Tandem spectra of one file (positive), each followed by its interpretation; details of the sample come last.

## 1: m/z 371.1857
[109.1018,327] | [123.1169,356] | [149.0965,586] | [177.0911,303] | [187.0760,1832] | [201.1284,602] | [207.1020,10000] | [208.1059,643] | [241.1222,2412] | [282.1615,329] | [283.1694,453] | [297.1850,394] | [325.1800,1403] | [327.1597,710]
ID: Composition C22H27O5+; not identified further. Confidence 0.99. Observed at 5.7 min.
Peak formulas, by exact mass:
149.0965 C10H13O+
187.0760 C12H11O2+ loss of C10H16O3
201.1284 C14H17O+ loss of C8H10O4
207.1020 C12H15O3+ loss of C10H12O2
241.1222 C16H17O2+ loss of C6H10O3
283.1694 C19H23O2+ loss of C3H4O3
325.1800 C21H25O3+ loss of CH2O2
327.1597 C20H23O4+ loss of C2H4O

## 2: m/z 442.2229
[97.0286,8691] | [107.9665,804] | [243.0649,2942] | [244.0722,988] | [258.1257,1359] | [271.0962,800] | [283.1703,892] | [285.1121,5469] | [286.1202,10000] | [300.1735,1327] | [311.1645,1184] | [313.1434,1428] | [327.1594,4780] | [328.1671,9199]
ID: Likely formula C25H28O6 ([M+NH4]+, ion C25H32NO6+). Confidence 0.90. Observed at 5.8 min.
Peak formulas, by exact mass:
97.0286 C5H5O2+
243.0649 C14H11O4+ loss of C11H21NO2
258.1257 C16H18O3+•
283.1703 C19H23O2+ loss of C6H9NO4
285.1121 C17H17O4+ loss of C8H15NO2
286.1202 C17H18O4+•
300.1735 C19H24O3+•
311.1645 C20H23O3+ loss of C5H9NO3
313.1434 C19H21O4+ loss of C6H11NO2
327.1594 C20H23O4+ loss of C5H9NO2
328.1671 C20H24O4+•

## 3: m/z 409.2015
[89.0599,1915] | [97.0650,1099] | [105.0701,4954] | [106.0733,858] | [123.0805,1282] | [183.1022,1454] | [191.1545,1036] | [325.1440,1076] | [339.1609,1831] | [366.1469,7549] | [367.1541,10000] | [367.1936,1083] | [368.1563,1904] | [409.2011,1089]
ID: Ion formula probably C25H29O5+. Confidence 0.55. Observed at 6.1 min.
Ranked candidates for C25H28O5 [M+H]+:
CCCc1cc2c(=O)c(-c3ccc4c(c3)OCCO4)c(CC)oc2cc1OC(C)C, p=0.18
CCCc1cc2c(=O)c(-c3ccc4c(c3)OCO4)c(CCC)oc2cc1OC(C)C, p=0.06
CCCc1oc2cc(OC(C)C)c(CC)cc2c(=O)c1-c1ccc2c(c1)OCCO2, p=0.06
something else, p=0.70
Peak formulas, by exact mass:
97.0650 C6H9O+
105.0701 C8H9+
183.1022 C10H15O3+
325.1440 C20H21O4+ loss of C5H8O
339.1609 C21H23O4+ loss of C4H6O
366.1469 C22H22O5+•
367.1541 C22H23O5+ loss of C3H6
409.2011 precursor

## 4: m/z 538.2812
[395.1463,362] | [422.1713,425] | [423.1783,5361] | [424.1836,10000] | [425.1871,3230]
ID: Unknown. Observed at 6.4 min.

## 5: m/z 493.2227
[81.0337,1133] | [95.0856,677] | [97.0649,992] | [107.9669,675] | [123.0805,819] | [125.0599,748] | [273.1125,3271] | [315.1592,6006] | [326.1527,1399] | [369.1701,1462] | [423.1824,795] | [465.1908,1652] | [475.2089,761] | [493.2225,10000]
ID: The ion is best explained as C29H33O7+. Observed at 6.7 min.
Peak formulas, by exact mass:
81.0337 C5H5O+
95.0856 C7H11+
97.0649 C6H9O+
125.0599 C7H9O2+
273.1125 C16H17O4+
315.1592 C19H23O4+ loss of C10H10O3
326.1527 C20H22O4+•
369.1701 C22H25O5+ loss of C7H8O2
423.1824 C25H27O6+ loss of C4H6O
465.1908 C27H29O7+ loss of C2H4
493.2225 precursor

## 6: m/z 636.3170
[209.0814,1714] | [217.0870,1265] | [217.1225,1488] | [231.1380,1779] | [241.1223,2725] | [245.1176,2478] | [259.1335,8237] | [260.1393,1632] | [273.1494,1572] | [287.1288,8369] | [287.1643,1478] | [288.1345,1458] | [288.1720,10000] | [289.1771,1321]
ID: Unassigned. Observed at 6.9 min.

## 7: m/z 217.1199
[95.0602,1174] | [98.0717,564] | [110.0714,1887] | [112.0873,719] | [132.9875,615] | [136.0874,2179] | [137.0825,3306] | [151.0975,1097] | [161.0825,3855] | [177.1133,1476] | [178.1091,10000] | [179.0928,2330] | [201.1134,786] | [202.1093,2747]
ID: Composition C10H13N6+; not identified further. Another ion of the same compound would help confirm this. Confidence 0.91. Observed at 10.6 min.
Peak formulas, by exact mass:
95.0602 C5H7N2+ loss of C5H6N4
98.0717 C4H8N3+ loss of C6H5N3
110.0714 C5H8N3+ loss of C5H5N3
112.0873 C5H10N3+ loss of C5H3N3
136.0874 C7H10N3+ loss of C3H3N3
137.0825 C6H9N4+ loss of C4H4N2
151.0975 C7H11N4+ loss of C3H2N2
161.0825 C8H9N4+ loss of C2H4N2
178.1091 C8H12N5+ loss of C2HN

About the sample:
Organism or sample type: Homo sapiens
Mass spectrometer: Q Exactive
Sample metadata: treatment: peroxymonosulfate bleaching; material: tooth crown (enamel and dentin); method: C18 LC-MS/MS positive mode DDA, Q Exactive
Data set: phase 3 300 human teeth samples
